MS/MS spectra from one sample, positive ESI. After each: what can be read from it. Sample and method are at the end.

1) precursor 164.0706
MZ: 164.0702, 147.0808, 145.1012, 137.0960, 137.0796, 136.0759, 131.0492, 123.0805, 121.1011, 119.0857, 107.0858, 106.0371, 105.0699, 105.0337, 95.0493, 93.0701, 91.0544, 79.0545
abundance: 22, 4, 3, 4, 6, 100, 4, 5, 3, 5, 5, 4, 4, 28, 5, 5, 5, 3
assignment: precursor, -, -, -, -, C8H10NO+ (loss of CO), -, -, -, -, -, -, C8H9+ (loss of CHNO2), C7H5O+ (loss of C2H5NO), C6H7O+ (loss of C3H3NO), C7H9+ (loss of C2HNO2), C7H7+ (loss of C2H3NO2), -
-> Ion C9H10NO2+, likely [M+H]+ of C9H9NO2; structure open. tR 3.2 min.

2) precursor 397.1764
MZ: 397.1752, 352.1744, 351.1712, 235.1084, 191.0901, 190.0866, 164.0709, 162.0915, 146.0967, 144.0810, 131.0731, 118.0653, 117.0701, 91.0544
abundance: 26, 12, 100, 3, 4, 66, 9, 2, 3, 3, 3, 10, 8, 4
assignment: precursor, -, C21H23N2O3+ (loss of CH2O2), C12H15N2O3+ (piece *NC1CCc2ccccc2N(CC(=O)O)C1=O), -, C11H12NO2+, C9H10NO2+, C10H12NO+, C10H12N+, C10H10N+, -, C8H8N+, C9H9+, C7H7+ benzyl/tropylium
-> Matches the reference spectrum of Benazeprilat. Formula C22H24N2O5, ion [M+H]+, structure O=C(O)CN1C(=O)C(NC(CCc2ccccc2)C(=O)O)CCc2ccccc21. tR 3.2 min.

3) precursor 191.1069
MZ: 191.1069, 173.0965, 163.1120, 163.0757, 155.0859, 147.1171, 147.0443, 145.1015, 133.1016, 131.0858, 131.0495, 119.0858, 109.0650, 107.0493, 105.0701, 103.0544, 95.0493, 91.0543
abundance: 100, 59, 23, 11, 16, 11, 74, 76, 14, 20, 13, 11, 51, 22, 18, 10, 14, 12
assignment: precursor, C12H13O+ (loss of H2O), C11H15O+ (loss of CO), C10H11O2+ (loss of C2H4), C12H11+ (loss of 2 H2O), C11H15+ (loss of CO2), C9H7O2+ (loss of C3H8), C11H13+ (loss of CH2O2), C10H13+ (loss of C2H2O2), C10H11+ (loss of C2H4O2), C9H7O+ (loss of C3H8O), C9H11+ (loss of C3H4O2), C7H9O+ (loss of C5H6O), C7H7O+ (loss of C5H8O), C8H9+ (loss of C4H6O2), C8H7+ (loss of C4H8O2), C6H7O+ (loss of C6H8O), C7H7+
-> Ion formula C12H15O2+; adduct and structure open. tR 3.3 min.

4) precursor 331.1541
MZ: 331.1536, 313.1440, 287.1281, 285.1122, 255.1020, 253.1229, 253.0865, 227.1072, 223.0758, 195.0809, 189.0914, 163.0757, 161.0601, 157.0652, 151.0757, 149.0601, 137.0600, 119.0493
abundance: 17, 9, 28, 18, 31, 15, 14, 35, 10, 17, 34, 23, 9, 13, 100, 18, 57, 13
assignment: precursor, C19H21O4+ (loss of H2O), C17H19O4+ (loss of C2H4O), C17H17O4+ (loss of C2H6O), C16H15O3+ (loss of C3H8O2), C17H17O2+ (loss of C2H6O3), C16H13O3+ (loss of C3H10O2), C15H15O2+, -, C14H11O+, C12H13O2+, C10H11O2+, C10H9O2+, C11H9O+, C9H11O2+, C9H9O2+, C8H9O2+, C8H7O+
-> Ion formula C19H23O5+; adduct and structure open. tR 3.5 min.

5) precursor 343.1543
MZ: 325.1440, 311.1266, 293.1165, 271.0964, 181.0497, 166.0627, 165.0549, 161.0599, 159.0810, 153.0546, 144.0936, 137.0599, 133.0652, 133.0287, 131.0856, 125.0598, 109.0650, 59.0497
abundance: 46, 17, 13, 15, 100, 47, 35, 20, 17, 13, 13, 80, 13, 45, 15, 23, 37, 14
assignment: C20H21O4+ (loss of H2O), -, C19H17O3+ (loss of CH6O2), C16H15O4+ (loss of C4H8O), C9H9O4+, C9H10O3+•, C9H9O3+, C10H9O2+, C11H11O+, C8H9O3+, C11H12+•, C8H9O2+, C9H9O+, C8H5O2+, C10H11+, C7H9O2+, C7H9O+, C3H7O+
-> Ion formula C20H23O5+; adduct and structure open. tR 3.7 min.

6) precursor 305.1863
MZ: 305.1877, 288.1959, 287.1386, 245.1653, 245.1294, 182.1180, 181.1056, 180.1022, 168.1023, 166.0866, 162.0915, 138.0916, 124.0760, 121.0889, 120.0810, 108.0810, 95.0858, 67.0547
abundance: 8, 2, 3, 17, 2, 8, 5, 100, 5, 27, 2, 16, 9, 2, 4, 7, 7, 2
assignment: precursor, -, -, C15H21N2O+ (loss of C2H4O2), -, C10H16NO2+, -, C10H14NO2+, C9H14NO2+, C9H12NO2+, -, C8H12NO+, C7H10NO+, -, -, C7H10N+, C7H11+, -
-> Ion formula C17H25N2O3+; adduct and structure open. tR 3.4 min.

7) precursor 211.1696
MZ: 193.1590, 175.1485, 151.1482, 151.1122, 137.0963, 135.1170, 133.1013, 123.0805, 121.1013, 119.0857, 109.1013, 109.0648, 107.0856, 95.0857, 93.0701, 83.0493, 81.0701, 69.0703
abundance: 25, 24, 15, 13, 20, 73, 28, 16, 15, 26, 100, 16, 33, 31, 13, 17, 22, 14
assignment: C13H21O+ (loss of H2O), C13H19+ (loss of 2 H2O), C11H19+ (loss of C2H4O2), C10H15O+ (loss of C3H8O), C9H13O+ (loss of C4H10O), C10H15+ (loss of C3H8O2), C10H13+ (loss of C3H10O2), C8H11O+ (loss of C5H12O), C9H13+ (loss of C4H10O2), -, C8H13+, C7H9O+, C8H11+, C7H11+, C7H9+, C5H7O+, C6H9+, C5H9+
-> Ion formula C13H23O2+; adduct and structure open. tR 3.6 min.

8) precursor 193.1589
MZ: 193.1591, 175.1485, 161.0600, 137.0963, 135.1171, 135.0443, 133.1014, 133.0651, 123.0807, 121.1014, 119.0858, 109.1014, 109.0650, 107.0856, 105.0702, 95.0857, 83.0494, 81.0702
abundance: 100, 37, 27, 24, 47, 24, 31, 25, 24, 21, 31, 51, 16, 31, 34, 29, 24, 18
assignment: precursor, C13H19+ (loss of H2O), -, C9H13O+ (loss of C4H8), C10H15+ (loss of C3H6O), -, C10H13+ (loss of C3H8O), -, C8H11O+ (loss of C5H10), C9H13+ (loss of C4H8O), C9H11+ (loss of C4H10O), C8H13+ (loss of C5H8O), C7H9O+ (loss of C6H12), C8H11+ (loss of C5H10O), C8H9+ (loss of C5H12O), C7H11+ (loss of C6H10O), C5H7O+, C6H9+
-> Ion formula C13H21O+; adduct and structure open. tR 3.6 min.

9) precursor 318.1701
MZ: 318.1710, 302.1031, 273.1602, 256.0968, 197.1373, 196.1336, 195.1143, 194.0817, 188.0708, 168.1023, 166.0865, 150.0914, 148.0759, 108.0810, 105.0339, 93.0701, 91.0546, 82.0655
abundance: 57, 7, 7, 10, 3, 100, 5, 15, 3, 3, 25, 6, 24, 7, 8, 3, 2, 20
assignment: precursor, -, -, -, -, C11H18NO2+, -, -, -, C9H14NO2+, -, C9H12NO+, -, C7H10N+, C7H5O+, -, C7H7+, C5H8N+
-> Level 3: C18H23NO4 | [M+H]+ | cocaethylene or isomer | CCOC(=O)C1C(OC(=O)c2ccccc2)CC2CCC1N2C. tR 3.5 min.

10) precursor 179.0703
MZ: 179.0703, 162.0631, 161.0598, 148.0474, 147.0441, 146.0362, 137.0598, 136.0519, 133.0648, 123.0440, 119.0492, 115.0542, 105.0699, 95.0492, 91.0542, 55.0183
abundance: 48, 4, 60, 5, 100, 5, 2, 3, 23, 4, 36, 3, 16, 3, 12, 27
assignment: precursor, -, C10H9O2+ (loss of H2O), -, C9H7O2+ coumaroyl acylium, -, C8H9O2+ (loss of C2H2O), -, C9H9O+ (loss of CH2O2), C7H7O2+ (piece *c1ccc(O)c(OC)c1), C8H7O+ (loss of C2H4O2), C9H7+ (loss of CH2O2 + H2O), C8H9+ (loss of C2H2O3), C6H7O+ (loss of C4H4O2), C7H7+ benzyl/tropylium, C3H3O+
-> Coniferyl aldehyde, C10H10O3, [M+H]+, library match (level 2). SMILES COc1cc(C=CC=O)ccc1O. tR 3.1 min.

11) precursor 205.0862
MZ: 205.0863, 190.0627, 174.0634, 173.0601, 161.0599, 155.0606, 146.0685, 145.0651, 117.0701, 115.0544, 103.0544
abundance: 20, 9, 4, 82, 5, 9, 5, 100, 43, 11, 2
assignment: precursor, -, -, C11H9O2+ (loss of CH4O), C10H9O2+ (loss of C2H4O), -, -, C10H9O+ (loss of C2H4O2), C9H9+ (loss of C3H4O3), C9H7+ (loss of C3H6O3), C8H7+
-> Level 3: related to the [M+H-H2O]+ ion of Sinapyl alcohol, COc1cc(C=CCO)cc(OC)c1O, with +C (+12.0000 Da). 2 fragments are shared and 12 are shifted. That gives C12H13O3+. tR 3.2 min.

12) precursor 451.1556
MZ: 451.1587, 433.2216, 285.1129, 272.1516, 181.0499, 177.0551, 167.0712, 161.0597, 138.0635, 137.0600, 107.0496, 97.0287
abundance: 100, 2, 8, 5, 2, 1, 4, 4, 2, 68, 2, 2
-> No annotation. tR 3.2 min.

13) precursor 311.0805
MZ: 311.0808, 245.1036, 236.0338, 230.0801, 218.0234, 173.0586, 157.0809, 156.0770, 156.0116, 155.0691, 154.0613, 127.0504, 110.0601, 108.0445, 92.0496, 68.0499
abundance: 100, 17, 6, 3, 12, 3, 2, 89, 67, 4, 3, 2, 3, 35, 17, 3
assignment: precursor, C12H13N4O2+ (loss of H2O2S), -, -, C6H8N3O4S+ (loss of C6H7N), -, -, C6H10N3O2+, C6H6NO2S+, -, C6H8N3O2+, C5H7N2O2+, C6H8NO+, C6H6NO+, C6H6N+, -
-> [M+H]+, C12H14N4O4S, Nc1ccc(S(=O)(=O)Nc2cc(OC)nc(OC)n2)cc1, Sulfadimethoxine [level 2] Could also be Sulfadoxine (COc1ncnc(NS(=O)(=O)c2ccc(N)cc2)c1OC). tR 3.6 min.

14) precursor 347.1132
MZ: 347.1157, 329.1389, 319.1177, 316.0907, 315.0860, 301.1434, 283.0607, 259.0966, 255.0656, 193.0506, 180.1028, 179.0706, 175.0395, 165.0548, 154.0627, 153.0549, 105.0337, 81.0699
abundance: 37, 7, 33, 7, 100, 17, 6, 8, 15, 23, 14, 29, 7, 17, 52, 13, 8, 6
assignment: precursor, -, C17H19O6+ (loss of CO), -, C17H15O6+ (loss of CH4O), -, C16H11O5+ (loss of C2H8O2), C15H15O4+ (loss of C3H4O3), C15H11O4+ (loss of C3H8O3), C10H9O4+, -, C10H11O3+, C10H7O3+, C9H9O3+, C8H10O3+•, C8H9O3+, C7H5O+, C6H9+
-> Ion C18H19O7+, likely [M+H]+ of C18H18O7; structure open. tR 3.6 min.

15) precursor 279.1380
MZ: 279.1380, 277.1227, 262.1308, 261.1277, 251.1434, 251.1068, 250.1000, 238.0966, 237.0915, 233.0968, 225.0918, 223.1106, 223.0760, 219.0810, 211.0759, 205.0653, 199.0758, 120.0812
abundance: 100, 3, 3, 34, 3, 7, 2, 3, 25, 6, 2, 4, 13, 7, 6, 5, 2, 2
assignment: precursor, -, -, C19H17O+ (loss of H2O), C18H19O+ (loss of CO), C17H15O2+ (loss of C2H4), -, -, C16H13O2+ (loss of C3H6), C17H13O+ (loss of C2H6O), C15H13O2+ (loss of C4H6), -, C15H11O2+ (loss of C4H8), C16H11O+ (loss of C3H8O), C14H11O2+ (loss of C5H8), C15H9O+ (loss of C4H10O), C13H11O2+ (loss of C6H8), -
-> Ion formula C19H19O2+; adduct and structure open. tR 3.4 min.

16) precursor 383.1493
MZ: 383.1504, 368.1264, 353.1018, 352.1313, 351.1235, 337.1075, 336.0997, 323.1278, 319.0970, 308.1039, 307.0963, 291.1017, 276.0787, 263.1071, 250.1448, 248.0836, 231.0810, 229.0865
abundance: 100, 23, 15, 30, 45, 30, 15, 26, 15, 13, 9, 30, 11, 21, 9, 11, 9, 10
assignment: precursor, C21H20O6+•, C20H17O6+ (loss of C2H6), C21H20O5+•, C21H19O5+ (loss of CH4O), C20H17O5+ (loss of C2H6O), C20H16O5+•, C20H19O4+ (loss of C2H4O2), C20H15O4+ (loss of C2H8O2), C19H16O4+•, C19H15O4+ (loss of C3H8O2), C19H15O3+ (loss of C3H8O3), C18H12O3+•, C18H15O2+, -, C17H12O2+•, C17H11O+, C14H13O3+
-> Ion formula C22H23O6+; adduct and structure open. tR 3.2 min.

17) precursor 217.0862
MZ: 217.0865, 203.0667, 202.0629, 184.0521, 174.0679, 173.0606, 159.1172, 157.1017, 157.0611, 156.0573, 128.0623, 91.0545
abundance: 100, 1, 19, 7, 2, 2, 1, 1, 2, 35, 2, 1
assignment: precursor, -, C12H10O3+•, C12H8O2+•, -, C11H9O2+ (loss of C2H4O), -, -, -, C11H8O+•, -, -
-> Ion formula C13H13O3+; adduct and structure open. Possibly formed in the source. tR 3.2 min.

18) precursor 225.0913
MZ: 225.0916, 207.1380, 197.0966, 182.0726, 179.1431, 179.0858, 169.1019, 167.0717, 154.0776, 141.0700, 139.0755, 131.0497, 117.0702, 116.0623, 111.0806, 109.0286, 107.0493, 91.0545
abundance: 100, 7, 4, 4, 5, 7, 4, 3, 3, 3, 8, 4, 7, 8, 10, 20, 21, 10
assignment: precursor, -, C14H13O+ (loss of CO), C13H10O+•, -, C14H11+ (loss of CH2O2), C13H13+ (loss of C2O2), -, C12H10+•, C11H9+ (loss of C4H4O2), -, C9H7O+ (loss of C6H6O), C9H9+, C9H8+•, -, C6H5O2+, C7H7O+, C7H7+
-> Ion formula C15H13O2+; adduct and structure open. tR 3.6 min.

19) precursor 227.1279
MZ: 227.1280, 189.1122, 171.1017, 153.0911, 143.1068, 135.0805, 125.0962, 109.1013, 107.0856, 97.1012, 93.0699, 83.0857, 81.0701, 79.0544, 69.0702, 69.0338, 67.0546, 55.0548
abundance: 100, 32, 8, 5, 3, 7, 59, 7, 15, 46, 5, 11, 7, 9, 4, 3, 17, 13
assignment: precursor, C9H17O4+ (loss of C3H2), C9H15O3+ (loss of C3H4O), C9H13O2+ (loss of C3H6O2), C8H15O2+ (loss of C4H4O2), C9H11O+ (loss of C3H8O3), C8H13O+, C8H13+, C8H11+, C7H13+, C7H9+, C6H11+, C6H9+, C6H7+, C5H9+, C4H5O+, C5H7+, C4H7+
-> Ion formula C12H19O4+; adduct and structure open. tR 3.1 min.

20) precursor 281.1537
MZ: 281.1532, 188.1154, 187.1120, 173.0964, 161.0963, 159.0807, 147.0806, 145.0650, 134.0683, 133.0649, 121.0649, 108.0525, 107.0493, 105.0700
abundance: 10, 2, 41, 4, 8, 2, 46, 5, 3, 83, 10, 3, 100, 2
assignment: precursor, -, C13H15O+ (loss of C6H6O), -, C11H13O+, -, C10H11O+, C10H9O+, -, C9H9O+, C8H9O+, -, C7H7O+, -
-> Ion formula C19H21O2+; adduct and structure open. tR 3.3 min.

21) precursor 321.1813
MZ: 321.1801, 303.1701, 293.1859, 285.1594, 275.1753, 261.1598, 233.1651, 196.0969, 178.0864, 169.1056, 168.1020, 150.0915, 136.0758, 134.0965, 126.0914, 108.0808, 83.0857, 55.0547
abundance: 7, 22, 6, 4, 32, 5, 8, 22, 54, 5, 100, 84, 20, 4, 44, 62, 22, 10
assignment: precursor, C17H23N2O3+ (loss of H2O), C16H25N2O3+ (loss of CO), -, C16H23N2O2+ (loss of CH2O2), C15H21N2O2+ (loss of C2H4O2), C14H21N2O+ (loss of C3H4O3), C10H14NO3+, C10H12NO2+, -, C9H14NO2+, C9H12NO+, C8H10NO+, -, C7H12NO+, C7H10N+, C6H11+, C4H7+
-> Ion C17H25N2O4+, likely [M+H]+ of C17H24N2O4; structure open. tR 3.6 min.

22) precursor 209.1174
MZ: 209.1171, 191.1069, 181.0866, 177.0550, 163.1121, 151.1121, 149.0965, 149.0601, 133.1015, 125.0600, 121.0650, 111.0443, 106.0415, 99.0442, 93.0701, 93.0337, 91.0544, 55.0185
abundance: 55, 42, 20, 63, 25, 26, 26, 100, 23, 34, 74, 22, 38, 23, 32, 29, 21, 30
assignment: precursor, C12H15O2+ (loss of H2O), C10H13O3+ (loss of C2H4), -, C11H15O+ (loss of CH2O2), C10H15O+ (loss of C2H2O2), C10H13O+ (loss of C2H4O2), C9H9O2+ (loss of C3H8O), C10H13+ (loss of C2H4O3), C7H9O2+ (loss of C5H8O), C8H9O+ (loss of C4H8O2), C6H7O2+ (loss of C6H10O), C7H6O+•, C5H7O2+, C7H9+, C6H5O+, C7H7+, C3H3O+
-> Ion formula C12H17O3+; adduct and structure open. tR 3.5 min.

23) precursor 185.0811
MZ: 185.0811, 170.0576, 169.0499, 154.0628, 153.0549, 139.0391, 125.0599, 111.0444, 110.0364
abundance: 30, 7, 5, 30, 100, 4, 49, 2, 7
assignment: precursor, -, -, C8H10O3+•, C8H9O3+ (loss of CH4O), C7H7O3+ (loss of C2H6O), C7H9O2+ (loss of C2H4O2), C6H7O2+ (loss of C3H6O2), -
-> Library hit: 3,4,5-Trimethoxyphenol; C9H12O4; [M+H]+; Oc1cc(OC)c(OC)c(OC)c1. tR 3.4 min.

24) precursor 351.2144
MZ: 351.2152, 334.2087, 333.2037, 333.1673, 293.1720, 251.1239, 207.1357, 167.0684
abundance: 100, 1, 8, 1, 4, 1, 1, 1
assignment: precursor, -, C18H30NaO4+ (loss of H2O), -, C15H26NaO4+ (loss of C3H6O), -, C11H20NaO2+, C7H12NaO3+
-> Ion C18H32NaO5+, likely [M+Na]+ of C18H32O5; structure open. tR 3.5 min.

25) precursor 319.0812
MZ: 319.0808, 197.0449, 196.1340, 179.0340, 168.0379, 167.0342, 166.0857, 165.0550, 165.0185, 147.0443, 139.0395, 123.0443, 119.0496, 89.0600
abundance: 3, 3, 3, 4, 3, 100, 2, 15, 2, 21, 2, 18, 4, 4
assignment: precursor, -, -, C9H7O4+, -, C8H7O4+, -, C9H9O3+, C8H5O4+, C9H7O2+, C7H7O3+, C7H7O2+, C8H7O+, -
-> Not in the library, but it fragments like 3`,4,4`,5,7-Pentahydroxyflavan (Oc1cc(O)c2c(c1)OC(c1ccc(O)c(O)c1)CC2O) offset by +27.9949 = +CO. (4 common, 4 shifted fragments) Likely C16H14O7, observed as [M+H]+. The link is tentative. tR 3.2 min.

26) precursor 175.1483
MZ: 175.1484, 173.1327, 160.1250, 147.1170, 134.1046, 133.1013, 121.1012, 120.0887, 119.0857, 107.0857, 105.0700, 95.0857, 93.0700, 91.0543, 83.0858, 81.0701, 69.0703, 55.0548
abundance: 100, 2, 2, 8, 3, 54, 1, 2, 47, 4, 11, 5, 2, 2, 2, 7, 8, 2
assignment: precursor, -, -, C11H15+ (loss of C2H4), -, C10H13+ (loss of C3H6), -, -, C9H11+ (loss of C4H8), C8H11+ (loss of C5H8), C8H9+ (loss of C5H10), C7H11+ (loss of C6H8), C7H9+ (loss of C6H10), -, -, C6H9+ (loss of C7H10), C5H9+, C4H7+
-> Ion formula C13H19+; adduct and structure open. tR 3.2 min.
Candidates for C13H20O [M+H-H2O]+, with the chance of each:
2,5,5-trimethyl-1,3,6,7-tetrahydronaphthalen-2-ol, CC1(O)CC=C2C(=CCCC2(C)C)C1 (12%)
CC1=CC2=CC(O)CC(C)(C)C2CC1 (in silico) (3%)
none of these (85%)

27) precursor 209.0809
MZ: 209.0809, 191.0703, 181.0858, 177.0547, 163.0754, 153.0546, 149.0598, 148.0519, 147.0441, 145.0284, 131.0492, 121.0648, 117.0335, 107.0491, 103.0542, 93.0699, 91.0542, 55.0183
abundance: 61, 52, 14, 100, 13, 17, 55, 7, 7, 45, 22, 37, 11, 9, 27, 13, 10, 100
assignment: precursor, C11H11O3+ (loss of H2O), -, C10H9O3+ feruloyl acylium, -, C8H9O3+ (piece *c1cc(OC)c(O)c(OC)c1), C9H9O2+ (loss of C2H4O2), -, C9H7O2+ coumaroyl acylium, C9H5O2+ (loss of C2H8O2), C9H7O+ (loss of C2H6O3), C8H9O+ (loss of C3H4O3), C8H5O+ (loss of C3H8O3), C7H7O+, C8H7+, C7H9+, C7H7+ benzyl/tropylium, C3H3O+
-> Neutral formula C11H12O4 ([M+H]+); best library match Sinapaldehyde, SMILES COc1cc(C=CC=O)cc(OC)c1O. tR 3.2 min.

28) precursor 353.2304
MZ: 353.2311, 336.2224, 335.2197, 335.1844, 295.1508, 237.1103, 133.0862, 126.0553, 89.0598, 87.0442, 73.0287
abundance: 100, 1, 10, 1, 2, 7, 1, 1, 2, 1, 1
assignment: precursor, -, C18H32NaO4+ (loss of H2O), -, C14H24NaO5+ (loss of C4H10), C11H18NaO4+, -, -, -, C4H7O2+, C3H5O2+
-> Ion C18H34NaO5+, likely [M+Na]+ of C18H34O5; structure open. tR 3.4 min.

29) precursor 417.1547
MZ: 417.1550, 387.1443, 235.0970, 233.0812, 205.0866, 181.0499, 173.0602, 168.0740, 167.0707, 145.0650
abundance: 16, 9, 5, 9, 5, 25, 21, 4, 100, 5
assignment: precursor, C21H23O7+ (loss of CH2O), C13H15O4+, C13H13O4+, C12H13O3+, C9H9O4+, C11H9O2+, -, C9H11O3+, C10H9O+
-> Ion formula C22H25O8+; adduct and structure open. tR 3.4 min.

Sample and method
Species: Homo sapiens
Mass spectrometer: Q Exactive
Preparation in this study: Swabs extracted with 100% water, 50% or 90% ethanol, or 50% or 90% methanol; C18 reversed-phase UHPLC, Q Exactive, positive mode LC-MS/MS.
Method: C18 RP-UHPLC Q Exactive positive
Material: feces
Extract: 90% ethanol
Swab type: S2
Title: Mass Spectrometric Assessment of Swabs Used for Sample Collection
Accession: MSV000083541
